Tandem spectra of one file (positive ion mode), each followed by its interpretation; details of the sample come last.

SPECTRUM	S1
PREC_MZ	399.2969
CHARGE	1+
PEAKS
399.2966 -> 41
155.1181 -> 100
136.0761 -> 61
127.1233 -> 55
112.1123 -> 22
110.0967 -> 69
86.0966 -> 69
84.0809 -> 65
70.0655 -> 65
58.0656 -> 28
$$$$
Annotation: Tentative composition C20H39N4O4+. (p = 0.70). Observed at 2.6 min.
Annotated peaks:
58.0656: C3H8N+
70.0655: C4H8N+
84.0809: C5H10N+
86.0966: C5H12N+
110.0967: C7H12N+
112.1123: C7H14N+
127.1233: C7H15N2+
136.0761: C8H10NO+
155.1181: C8H15N2O+
399.2966: C20H39N4O4+ precursor

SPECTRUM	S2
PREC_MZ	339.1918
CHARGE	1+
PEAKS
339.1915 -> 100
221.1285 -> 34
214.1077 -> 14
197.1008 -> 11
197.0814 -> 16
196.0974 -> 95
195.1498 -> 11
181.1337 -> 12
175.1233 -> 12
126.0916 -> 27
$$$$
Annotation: Tentative composition C17H27N2O5+. Another ion of the same compound would help confirm this. (p = 0.61). Observed at 2.6 min.
Annotated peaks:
126.0916: C7H12NO+
175.1233: C11H15N2+
181.1337: C10H17N2O+
195.1498: C11H19N2O+
196.0974: C10H14NO3+
197.0814: C10H13O4+
214.1077: C10H16NO4+
221.1285: C12H17N2O2+
339.1915: C17H27N2O5+ precursor

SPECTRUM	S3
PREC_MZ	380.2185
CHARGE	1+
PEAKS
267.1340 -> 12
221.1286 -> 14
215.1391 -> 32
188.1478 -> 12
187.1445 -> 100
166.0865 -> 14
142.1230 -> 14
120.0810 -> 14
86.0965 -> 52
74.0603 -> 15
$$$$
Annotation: Ion C19H30N3O5+, likely [M+H]+ of C19H29N3O5; structure open. Class: Polypeptides. (p = 0.96). Observed at 2.7 min.
Annotated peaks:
74.0603: C3H8NO+
86.0965: C5H12N+
120.0810: C8H10N+
142.1230: C8H16NO+
166.0865: C9H12NO2+
187.1445: C9H19N2O2+
215.1391: C10H19N2O3+
221.1286: C12H17N2O2+
267.1340: C13H19N2O4+
Possible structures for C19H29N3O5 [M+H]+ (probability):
44% Thr-Ile-Phe, CCC(C)C(NC(=O)C(N)C(C)O)C(=O)NC(Cc1ccccc1)C(=O)O
7% Thr-Leu-Phe, CC(C)CC(NC(=O)C(N)C(C)O)C(=O)NC(Cc1ccccc1)C(=O)O
49% other

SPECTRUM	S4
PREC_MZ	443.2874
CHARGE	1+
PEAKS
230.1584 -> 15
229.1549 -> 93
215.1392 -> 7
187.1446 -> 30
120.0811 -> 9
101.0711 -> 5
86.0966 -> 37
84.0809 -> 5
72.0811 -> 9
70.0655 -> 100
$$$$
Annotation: Ion C21H39N4O6+, likely [M+H]+ of C21H38N4O6; structure open. (p = 0.98). Observed at 2.8 min.
Annotated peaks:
70.0655: C4H8N+
72.0811: C4H10N+
84.0809: C5H10N+
86.0966: C5H12N+
101.0711: C4H9N2O+
120.0811: C8H10N+
187.1446: C9H19N2O2+
215.1392: C10H19N2O3+
229.1549: C11H21N2O3+

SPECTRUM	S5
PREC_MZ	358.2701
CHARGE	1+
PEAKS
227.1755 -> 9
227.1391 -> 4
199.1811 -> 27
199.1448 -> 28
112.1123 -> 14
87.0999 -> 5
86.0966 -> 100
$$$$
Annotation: Ion C18H36N3O4+, likely [M+H]+ of C18H35N3O4; structure open. (p = 0.98). Observed at 2.8 min.
Annotated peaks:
86.0966: C5H12N+
112.1123: C7H14N+
199.1448: C10H19N2O2+
199.1811: C11H23N2O+
227.1391: C11H19N2O3+
227.1755: C12H23N2O2+
Possible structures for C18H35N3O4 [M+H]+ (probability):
13% Leu-leu-leu, CC(C)CC(N)C(=O)NC(CC(C)C)C(=O)NC(CC(C)C)C(=O)O
87% other

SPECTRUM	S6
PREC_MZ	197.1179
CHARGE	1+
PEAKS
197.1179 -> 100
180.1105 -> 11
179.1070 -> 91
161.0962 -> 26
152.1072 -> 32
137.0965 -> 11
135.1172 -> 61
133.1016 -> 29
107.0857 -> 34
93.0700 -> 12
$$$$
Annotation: Composition C11H17O3+; not identified further. (p = 0.92). Observed at 2.9 min.
Annotated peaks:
93.0700: C7H9+
107.0857: C8H11+ (C3H6O3 lost)
133.1016: C10H13+ (CH2O2 + H2O lost)
135.1172: C10H15+ (CH2O3 lost)
137.0965: C9H13O+ (C2H4O2 lost)
161.0962: C11H13O+ (2 H2O lost)
179.1070: C11H15O2+ (H2O lost)
197.1179: C11H17O3+ precursor
Possible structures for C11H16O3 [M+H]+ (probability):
19% Loliolide, CC1(C)CC(O)CC2(C)OC(=O)C=C12
81% other

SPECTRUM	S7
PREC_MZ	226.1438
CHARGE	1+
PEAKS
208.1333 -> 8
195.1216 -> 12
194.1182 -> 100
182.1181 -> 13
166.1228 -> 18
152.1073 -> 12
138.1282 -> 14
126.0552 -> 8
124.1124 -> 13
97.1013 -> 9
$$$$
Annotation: Ion C12H20NO3+, likely [M+H]+ of C12H19NO3; structure open. (p = 0.91). Observed at 3.0 min.
Annotated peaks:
97.1013: C7H13+
124.1124: C8H14N+
126.0552: C6H8NO2+
138.1282: C9H16N+ (C3H4O3 lost)
152.1073: C9H14NO+ (C3H6O2 lost)
166.1228: C10H16NO+ (C2H4O2 lost)
182.1181: C10H16NO2+ (C2H4O lost)
194.1182: C11H16NO2+ (CH4O lost)
208.1333: C12H18NO2+ (H2O lost)

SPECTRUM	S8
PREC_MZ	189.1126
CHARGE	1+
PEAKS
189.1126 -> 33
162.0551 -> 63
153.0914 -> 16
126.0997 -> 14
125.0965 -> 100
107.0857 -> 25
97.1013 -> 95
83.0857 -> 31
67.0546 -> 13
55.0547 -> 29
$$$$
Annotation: Ion C9H17O4+, likely [M+H]+ of C9H16O4; structure open. Class: Fatty Acyls. (p = 0.94). Observed at 3.1 min.
Annotated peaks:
55.0547: C4H7+
67.0546: C5H7+
83.0857: C6H11+
97.1013: C7H13+ (C2H4O4 lost)
107.0857: C8H11+ (CH6O4 lost)
125.0965: C8H13O+ (CH2O2 + H2O lost)
153.0914: C9H13O2+ (2 H2O lost)
189.1126: C9H17O4+ precursor
Possible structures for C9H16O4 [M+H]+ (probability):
49% Azelaic acid, O=C(O)CCCCCCCC(=O)O
3% 3-ethylheptanedioic acid, CCC(CCCC(=O)O)CC(=O)O
3% 3,4-dimethylheptanedioic acid, CC(CCC(=O)O)C(C)CC(=O)O
45% other

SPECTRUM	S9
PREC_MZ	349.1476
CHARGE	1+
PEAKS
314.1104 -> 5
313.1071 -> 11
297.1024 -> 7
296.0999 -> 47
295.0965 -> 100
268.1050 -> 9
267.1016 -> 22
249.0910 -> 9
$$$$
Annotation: Not annotated. Observed at 3.2 min.

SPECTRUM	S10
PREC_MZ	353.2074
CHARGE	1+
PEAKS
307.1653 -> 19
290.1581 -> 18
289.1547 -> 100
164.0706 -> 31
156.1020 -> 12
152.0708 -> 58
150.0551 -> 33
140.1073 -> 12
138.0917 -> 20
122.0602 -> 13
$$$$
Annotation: Tentative composition C18H29N2O5+. (p = 0.56). Observed at 3.3 min.
Annotated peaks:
122.0602: C7H8NO+
138.0917: C8H12NO+
140.1073: C8H14NO+
150.0551: C8H8NO2+
152.0708: C8H10NO2+
156.1020: C8H14NO2+
164.0706: C9H10NO2+
289.1547: C16H21N2O3+ (C2H8O2 lost)
307.1653: C16H23N2O4+ (C2H6O lost)

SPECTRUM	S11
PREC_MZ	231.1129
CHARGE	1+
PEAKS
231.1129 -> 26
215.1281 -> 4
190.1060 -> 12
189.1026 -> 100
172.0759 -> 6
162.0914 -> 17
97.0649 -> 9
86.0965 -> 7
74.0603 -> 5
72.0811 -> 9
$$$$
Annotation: Composition C13H15N2O2+; not identified further. (p = 1.00). Observed at 3.3 min.
Annotated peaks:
72.0811: C4H10N+
74.0603: C3H8NO+
97.0649: C6H9O+
162.0914: C10H12NO+ (C3H3NO lost)
172.0759: C11H10NO+ (C2H5NO lost)
189.1026: C11H13N2O+ (C2H2O lost)
231.1129: C13H15N2O2+ precursor
Possible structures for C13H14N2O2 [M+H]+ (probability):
9% COc1ccc2[nH]c3c(c2c1)CCN3C(C)=O
4% 1-(7-methoxy-2-methyl-1,3-benzodiazepin-3-yl)ethanone, COc1ccc2c(c1)C=CN(C(C)=O)C(C)=N2
87% other

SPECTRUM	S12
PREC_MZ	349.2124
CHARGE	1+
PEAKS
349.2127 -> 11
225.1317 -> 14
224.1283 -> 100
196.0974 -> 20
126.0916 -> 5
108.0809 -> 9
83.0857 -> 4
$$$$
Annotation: Tentative composition C19H29N2O4+. Another ion of the same compound would help confirm this. (p = 0.63). Observed at 3.3 min.
Annotated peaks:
83.0857: C6H11+
108.0809: C7H10N+
126.0916: C7H12NO+
196.0974: C10H14NO3+
224.1283: C12H18NO3+
349.2127: C19H29N2O4+ precursor

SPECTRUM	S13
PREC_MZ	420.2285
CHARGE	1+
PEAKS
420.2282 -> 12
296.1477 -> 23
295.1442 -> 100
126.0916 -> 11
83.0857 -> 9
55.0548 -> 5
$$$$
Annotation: Ion C25H30N3O3+, likely [M+H]+ of C25H29N3O3; structure open. (p = 0.70). Observed at 3.3 min.
Annotated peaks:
55.0548: C4H7+
83.0857: C6H11+
126.0916: C7H12NO+
295.1442: C18H19N2O2+
420.2282: C25H30N3O3+ precursor

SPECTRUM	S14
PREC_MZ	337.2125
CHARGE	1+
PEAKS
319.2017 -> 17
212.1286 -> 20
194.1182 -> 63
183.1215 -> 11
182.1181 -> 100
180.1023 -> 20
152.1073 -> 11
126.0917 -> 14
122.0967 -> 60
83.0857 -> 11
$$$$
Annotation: Formula C18H28N2O4 ([M+H]+), rings plus double bonds: 6. No structure assigned. Observed at 3.4 min.
Annotated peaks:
83.0857: C6H11+
122.0967: C8H12N+
126.0917: C7H12NO+
152.1073: C9H14NO+
180.1023: C10H14NO2+
182.1181: C10H16NO2+
194.1182: C11H16NO2+
212.1286: C11H18NO3+
319.2017: C18H27N2O3+ (H2O lost)

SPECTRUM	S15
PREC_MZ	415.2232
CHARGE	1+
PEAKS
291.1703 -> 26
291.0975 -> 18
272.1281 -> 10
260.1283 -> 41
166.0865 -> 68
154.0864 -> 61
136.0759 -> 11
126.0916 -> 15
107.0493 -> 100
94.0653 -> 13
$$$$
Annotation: Ion C23H31N2O5+, likely [M+H]+ of C23H30N2O5; structure open. (p = 0.80). Observed at 3.4 min.
Annotated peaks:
94.0653: C6H8N+
107.0493: C7H7O+
126.0916: C7H12NO+
136.0759: C8H10NO+
154.0864: C8H12NO2+
166.0865: C9H12NO2+
260.1283: C15H18NO3+
272.1281: C16H18NO3+
291.0975: C14H15N2O5+
291.1703: C16H23N2O3+

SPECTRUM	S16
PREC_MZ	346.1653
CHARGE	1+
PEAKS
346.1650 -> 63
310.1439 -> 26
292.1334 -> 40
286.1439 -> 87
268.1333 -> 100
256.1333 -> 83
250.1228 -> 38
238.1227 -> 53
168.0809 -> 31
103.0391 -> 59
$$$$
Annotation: Ion C19H24NO5+, likely [M+H]+ of C19H23NO5; structure open. (p = 0.92). Observed at 3.4 min.
Annotated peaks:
103.0391: C4H7O3+
168.0809: C12H10N+
238.1227: C16H16NO+
250.1228: C17H16NO+ (C2H8O4 lost)
256.1333: C16H18NO2+ (C3H6O3 lost)
268.1333: C17H18NO2+ (C2H6O3 lost)
286.1439: C17H20NO3+ (C2H4O2 lost)
292.1334: C19H18NO2+ (3 H2O lost)
310.1439: C19H20NO3+ (2 H2O lost)
346.1650: C19H24NO5+ precursor

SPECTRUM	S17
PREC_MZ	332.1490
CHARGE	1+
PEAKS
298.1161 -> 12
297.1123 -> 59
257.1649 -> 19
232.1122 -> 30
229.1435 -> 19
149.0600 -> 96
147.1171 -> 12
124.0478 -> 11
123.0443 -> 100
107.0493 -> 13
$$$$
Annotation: Composition C18H22NO5+; not identified further. Class: Furanoid lignans. (p = 1.00). Observed at 3.5 min.
Annotated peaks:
107.0493: C7H7O+
123.0443: C7H7O2+
147.1171: C11H15+
149.0600: C9H9O2+
232.1122: C17H14N+
297.1123: C18H17O4+ (H2O + NH3 lost)

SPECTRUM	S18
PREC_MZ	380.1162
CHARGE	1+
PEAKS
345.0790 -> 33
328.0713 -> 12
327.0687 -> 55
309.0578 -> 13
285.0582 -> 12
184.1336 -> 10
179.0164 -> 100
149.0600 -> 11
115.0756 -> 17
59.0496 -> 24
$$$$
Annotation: Ion C18H22NO6S+, likely [M+NH4]+ of C18H18O6S; structure open. Class: Thioethers. (p = 0.93). Observed at 3.5 min.
Annotated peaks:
59.0496: C3H7O+
115.0756: C6H11O2+
149.0600: C9H9O2+
179.0164: C9H7O2S+
184.1336: C10H18NO2+
285.0582: C16H13O3S+ (C2H9NO3 lost)
309.0578: C18H13O3S+ (H9NO3 lost)
327.0687: C18H15O4S+ (2 H2O + NH3 lost)
345.0790: C18H17O5S+ (H2O + NH3 lost)
Possible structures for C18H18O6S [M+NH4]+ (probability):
11% O=C(O)CCc1ccc(O)c(Sc2cc(CCC(=O)O)ccc2O)c1 (in silico)
3% O=C(O)CCc1ccc(Sc2ccc(CCC(=O)O)cc2O)c(O)c1 (in silico)
86% other

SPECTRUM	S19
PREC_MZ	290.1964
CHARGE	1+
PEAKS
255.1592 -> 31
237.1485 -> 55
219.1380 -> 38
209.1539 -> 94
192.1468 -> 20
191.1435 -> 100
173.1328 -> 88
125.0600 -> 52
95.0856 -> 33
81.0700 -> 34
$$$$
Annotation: Ion C14H28NO5+, likely [M+NH4]+ of C14H24O5; structure open. (p = 0.98). Observed at 3.5 min.
Annotated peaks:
81.0700: C6H9+
95.0856: C7H11+
125.0600: C7H9O2+
173.1328: C13H17+
191.1435: C13H19O+ (CH9NO4 lost)
209.1539: C13H21O2+ (CH7NO3 lost)
219.1380: C14H19O2+ (H9NO3 lost)
237.1485: C14H21O3+ (2 H2O + NH3 lost)
255.1592: C14H23O4+ (H2O + NH3 lost)

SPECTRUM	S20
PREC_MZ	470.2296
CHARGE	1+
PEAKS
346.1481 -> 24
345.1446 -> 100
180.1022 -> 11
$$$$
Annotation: Unknown. Observed at 3.5 min.

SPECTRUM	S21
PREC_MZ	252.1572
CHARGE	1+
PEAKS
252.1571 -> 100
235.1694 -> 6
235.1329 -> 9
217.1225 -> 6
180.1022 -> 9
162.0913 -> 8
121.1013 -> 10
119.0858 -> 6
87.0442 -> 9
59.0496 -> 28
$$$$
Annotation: Ion C12H23NNaO3+, likely [M+Na]+ of C12H23NO3; structure open. Class: Fatty Acyls. Another ion of the same compound would help confirm this. (p = 0.92). Observed at 3.5 min.
Annotated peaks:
59.0496: C3H7O+
87.0442: C4H7O2+
119.0858: C9H11+
121.1013: C9H13+
252.1571: C12H23NNaO3+ precursor

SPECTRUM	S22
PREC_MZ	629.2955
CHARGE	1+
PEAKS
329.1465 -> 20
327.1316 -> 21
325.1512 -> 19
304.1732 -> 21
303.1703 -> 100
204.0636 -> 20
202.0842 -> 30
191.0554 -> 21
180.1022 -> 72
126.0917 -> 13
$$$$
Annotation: Ion C33H42N4NaO7+, likely [M+Na]+ of C33H42N4O7; structure open. Class: Tetrapyrroles and derivatives. (p = 0.94). Observed at 3.6 min.
Annotated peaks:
126.0917: C7H12NO+
180.1022: C10H14NO2+
191.0554: C7H11O6+
202.0842: C10H13NNaO2+
204.0636: C9H11NNaO3+
303.1703: C17H23N2O3+
325.1512: C14H21N4O5+
327.1316: C16H20N2NaO4+
329.1465: C13H21N4O6+

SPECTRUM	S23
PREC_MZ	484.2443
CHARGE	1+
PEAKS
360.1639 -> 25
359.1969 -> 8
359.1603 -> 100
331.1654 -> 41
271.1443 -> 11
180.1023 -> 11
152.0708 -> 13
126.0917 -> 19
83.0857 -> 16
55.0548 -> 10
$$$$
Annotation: Composition C26H34N3O6+; not identified further. Class: Tetrapyrroles and derivatives. (p = 0.98). Observed at 3.6 min.
Annotated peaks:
55.0548: C4H7+
83.0857: C6H11+
126.0917: C7H12NO+
152.0708: C8H10NO2+
180.1023: C10H14NO2+
271.1443: C16H19N2O2+
331.1654: C18H23N2O4+
359.1603: C19H23N2O5+
359.1969: C20H27N2O4+

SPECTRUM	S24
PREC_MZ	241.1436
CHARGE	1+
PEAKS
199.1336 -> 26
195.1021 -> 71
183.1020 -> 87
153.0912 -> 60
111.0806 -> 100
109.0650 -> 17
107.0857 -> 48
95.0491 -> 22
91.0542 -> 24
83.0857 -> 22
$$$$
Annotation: Ion C13H21O4+, likely [M+H]+ of C13H20O4; structure open. (p = 0.95). Observed at 3.6 min.
Annotated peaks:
83.0857: C6H11+
91.0542: C7H7+
95.0491: C6H7O+
107.0857: C8H11+
109.0650: C7H9O+
111.0806: C7H11O+
153.0912: C9H13O2+ (C4H8O2 lost)
183.1020: C10H15O3+ (C3H6O lost)
195.1021: C11H15O3+ (C2H6O lost)
199.1336: C11H19O3+ (C2H2O lost)

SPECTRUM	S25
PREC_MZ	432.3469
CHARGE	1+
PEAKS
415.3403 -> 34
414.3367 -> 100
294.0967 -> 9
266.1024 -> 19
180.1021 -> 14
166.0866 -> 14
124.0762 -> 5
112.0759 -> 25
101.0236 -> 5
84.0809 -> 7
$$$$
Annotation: Ion C27H46NO3+, likely [M+H]+ of C27H45NO3; structure open. Class: Steroids and steroid derivatives. (p = 0.96). Observed at 3.6 min.
Annotated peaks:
84.0809: C5H10N+
101.0236: C4H5O3+
112.0759: C6H10NO+
124.0762: C7H10NO+
166.0866: C9H12NO2+
180.1021: C10H14NO2+
414.3367: C27H44NO2+ (H2O lost)

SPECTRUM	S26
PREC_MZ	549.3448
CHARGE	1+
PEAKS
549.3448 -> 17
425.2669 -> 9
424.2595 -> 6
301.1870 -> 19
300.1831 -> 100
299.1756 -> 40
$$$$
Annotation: No confident match or formula. Observed at 3.7 min.

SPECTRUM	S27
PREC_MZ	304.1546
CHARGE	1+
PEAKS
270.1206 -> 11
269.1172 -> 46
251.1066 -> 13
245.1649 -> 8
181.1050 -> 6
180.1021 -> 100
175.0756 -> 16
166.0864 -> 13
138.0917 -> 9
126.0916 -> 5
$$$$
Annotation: Composition C17H22NO4+; not identified further. (p = 1.00). Observed at 3.7 min.
Annotated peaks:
166.0864: C9H12NO2+
175.0756: C11H11O2+
180.1021: C10H14NO2+
251.1066: C17H15O2+ (2 H2O + NH3 lost)
269.1172: C17H17O3+ (H2O + NH3 lost)

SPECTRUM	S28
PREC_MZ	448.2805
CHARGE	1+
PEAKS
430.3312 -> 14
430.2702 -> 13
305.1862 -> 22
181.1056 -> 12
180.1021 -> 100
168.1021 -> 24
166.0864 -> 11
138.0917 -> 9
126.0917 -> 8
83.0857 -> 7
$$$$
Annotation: Tentative composition C24H38N3O5+. (p = 0.61). Observed at 3.7 min.
Annotated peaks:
83.0857: C6H11+
126.0917: C7H12NO+
138.0917: C8H12NO+
166.0864: C9H12NO2+
168.1021: C9H14NO2+
180.1021: C10H14NO2+
305.1862: C17H25N2O3+
430.2702: C24H36N3O4+ (H2O lost)

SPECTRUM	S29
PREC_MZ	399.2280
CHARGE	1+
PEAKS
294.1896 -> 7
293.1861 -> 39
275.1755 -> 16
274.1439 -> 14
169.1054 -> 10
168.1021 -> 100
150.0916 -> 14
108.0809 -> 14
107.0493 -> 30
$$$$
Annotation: Ion C23H31N2O4+, likely [M+H]+ of C23H30N2O4; structure open. (p = 0.85). Observed at 3.8 min.
Annotated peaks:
107.0493: C7H7O+
108.0809: C7H10N+
150.0916: C9H12NO+
168.1021: C9H14NO2+
274.1439: C16H20NO3+
275.1755: C16H23N2O2+
293.1861: C16H25N2O3+

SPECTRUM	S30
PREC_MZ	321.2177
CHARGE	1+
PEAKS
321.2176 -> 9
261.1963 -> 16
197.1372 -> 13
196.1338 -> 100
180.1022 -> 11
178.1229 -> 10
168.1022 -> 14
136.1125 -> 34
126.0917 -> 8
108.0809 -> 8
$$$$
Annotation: Tentative composition C18H29N2O3+. (p = 0.81). Observed at 3.8 min.
Annotated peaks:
108.0809: C7H10N+
126.0917: C7H12NO+
136.1125: C9H14N+
168.1022: C9H14NO2+
178.1229: C11H16NO+
180.1022: C10H14NO2+
196.1338: C11H18NO2+
261.1963: C16H25N2O+ (C2H4O2 lost)
321.2176: C18H29N2O3+ precursor

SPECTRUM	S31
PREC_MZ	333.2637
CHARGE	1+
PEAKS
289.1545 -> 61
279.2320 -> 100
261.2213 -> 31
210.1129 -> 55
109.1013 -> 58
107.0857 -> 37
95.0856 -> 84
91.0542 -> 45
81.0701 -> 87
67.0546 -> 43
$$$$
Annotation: Ion C18H37O5+, likely [M+H]+ of C18H36O5; structure open. Class: Fatty Acyls. (p = 0.93). Observed at 3.8 min.
Annotated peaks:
67.0546: C5H7+
81.0701: C6H9+
91.0542: C7H7+
95.0856: C7H11+
107.0857: C8H11+
109.1013: C8H13+
261.2213: C18H29O+ (H8O4 lost)
279.2320: C18H31O2+ (3 H2O lost)
Possible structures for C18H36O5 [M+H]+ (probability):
5% CCCCCC(O)C(O)CC(O)CCCCCCCCC(=O)O (in silico)
4% 9,10,13-trihydroxystearic acid, CCCCCC(O)CCC(O)C(O)CCCCCCCC(=O)O
3% 9,12,13-trihydroxyoctadecanoic acid, CCCCCC(O)C(O)CCC(O)CCCCCCCC(=O)O (in silico)
88% other

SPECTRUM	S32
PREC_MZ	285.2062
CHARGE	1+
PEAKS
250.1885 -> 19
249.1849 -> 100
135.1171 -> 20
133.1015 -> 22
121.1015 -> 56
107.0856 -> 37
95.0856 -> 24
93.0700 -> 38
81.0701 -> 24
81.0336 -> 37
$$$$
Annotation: Composition C16H29O4+; not identified further. (p = 1.00). Observed at 3.9 min.
Annotated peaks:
81.0336: C5H5O+
81.0701: C6H9+
93.0700: C7H9+
95.0856: C7H11+
107.0856: C8H11+
121.1015: C9H13+
133.1015: C10H13+
135.1171: C10H15+
249.1849: C16H25O2+ (2 H2O lost)

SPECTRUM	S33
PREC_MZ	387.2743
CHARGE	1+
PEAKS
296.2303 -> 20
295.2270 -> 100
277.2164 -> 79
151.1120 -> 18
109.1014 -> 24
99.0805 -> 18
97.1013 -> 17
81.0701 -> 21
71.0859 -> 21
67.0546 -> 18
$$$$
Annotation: Ion C21H39O6+, likely [M+H]+ of C21H38O6; structure open. (p = 0.94). Observed at 4.0 min.
Annotated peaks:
67.0546: C5H7+
71.0859: C5H11+
81.0701: C6H9+
97.1013: C7H13+
99.0805: C6H11O+
109.1014: C8H13+
151.1120: C10H15O+
277.2164: C18H29O2+
295.2270: C18H31O3+ (C3H8O3 lost)

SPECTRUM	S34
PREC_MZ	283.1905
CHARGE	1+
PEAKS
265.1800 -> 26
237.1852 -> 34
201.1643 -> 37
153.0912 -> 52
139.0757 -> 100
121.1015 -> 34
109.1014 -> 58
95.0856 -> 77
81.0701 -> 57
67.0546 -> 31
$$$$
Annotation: Composition C16H27O4+; not identified further. (p = 0.99). Observed at 4.0 min.
Annotated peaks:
67.0546: C5H7+
81.0701: C6H9+
95.0856: C7H11+
109.1014: C8H13+
121.1015: C9H13+
139.0757: C8H11O2+
153.0912: C9H13O2+
201.1643: C15H21+ (CH6O4 lost)
237.1852: C15H25O2+ (CH2O2 lost)
265.1800: C16H25O3+ (H2O lost)

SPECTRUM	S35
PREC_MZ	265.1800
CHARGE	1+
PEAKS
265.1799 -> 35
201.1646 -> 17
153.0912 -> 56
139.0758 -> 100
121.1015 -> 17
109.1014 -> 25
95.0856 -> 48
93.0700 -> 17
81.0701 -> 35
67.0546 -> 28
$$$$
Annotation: Composition C16H25O3+; not identified further. Possibly formed in the source. (p = 1.00) Co-elutes with S34, which gives this ion as a fragment: possibly formed in the source. Observed at 4.0 min.
Annotated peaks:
67.0546: C5H7+
81.0701: C6H9+
93.0700: C7H9+
95.0856: C7H11+
109.1014: C8H13+
121.1015: C9H13+
139.0758: C8H11O2+
153.0912: C9H13O2+
201.1646: C15H21+ (CH2O2 + H2O lost)
265.1799: C16H25O3+ precursor

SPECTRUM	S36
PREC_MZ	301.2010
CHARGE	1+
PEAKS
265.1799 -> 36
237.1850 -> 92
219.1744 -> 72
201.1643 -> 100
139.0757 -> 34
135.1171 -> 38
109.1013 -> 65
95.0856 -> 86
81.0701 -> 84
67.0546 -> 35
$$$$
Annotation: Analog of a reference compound (O=C(O)CCCCCCCCCCC(=O)CCCCC(=O)O); mass difference -14.0157, -CH2. Likely C16H28O5, observed as [M+H]+. Probably one CH2 fewer (demethylated form or lower homolog); the site is not known. The formula is firmer than the structure. Observed at 4.0 min.
Annotated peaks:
67.0546: C5H7+
81.0701: C6H9+
95.0856: C7H11+
109.1013: C8H13+
135.1171: C10H15+
201.1643: C15H21+
219.1744: C15H23O+ (CH6O4 lost)
237.1850: C15H25O2+ (CH2O2 + H2O lost)
265.1799: C16H25O3+ (2 H2O lost)

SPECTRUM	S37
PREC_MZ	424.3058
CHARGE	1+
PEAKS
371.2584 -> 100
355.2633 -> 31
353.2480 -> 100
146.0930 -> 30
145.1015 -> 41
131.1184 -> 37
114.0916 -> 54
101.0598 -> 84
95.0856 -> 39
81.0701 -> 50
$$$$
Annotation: Composition C24H42NO5+; not identified further. (p = 0.98). Observed at 4.2 min.
Annotated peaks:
81.0701: C6H9+
95.0856: C7H11+
101.0598: C5H9O2+
145.1015: C11H13+
353.2480: C24H33O2+ (H9NO3 lost)
371.2584: C24H35O3+ (2 H2O + NH3 lost)

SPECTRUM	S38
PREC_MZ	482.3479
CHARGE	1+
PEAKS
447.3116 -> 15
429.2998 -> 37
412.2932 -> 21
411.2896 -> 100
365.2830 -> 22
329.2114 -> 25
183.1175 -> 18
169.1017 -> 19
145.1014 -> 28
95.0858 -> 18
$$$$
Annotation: Ion C27H48NO6+, likely [M+NH4]+ of C27H44O6; structure open. Class: Steroids and steroid derivatives. (p = 0.97). Observed at 4.2 min.
Annotated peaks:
95.0858: C7H11+
145.1014: C11H13+
169.1017: C13H13+
183.1175: C14H15+
411.2896: C27H39O3+ (H9NO3 lost)
429.2998: C27H41O4+ (2 H2O + NH3 lost)
447.3116: C27H43O5+ (H2O + NH3 lost)
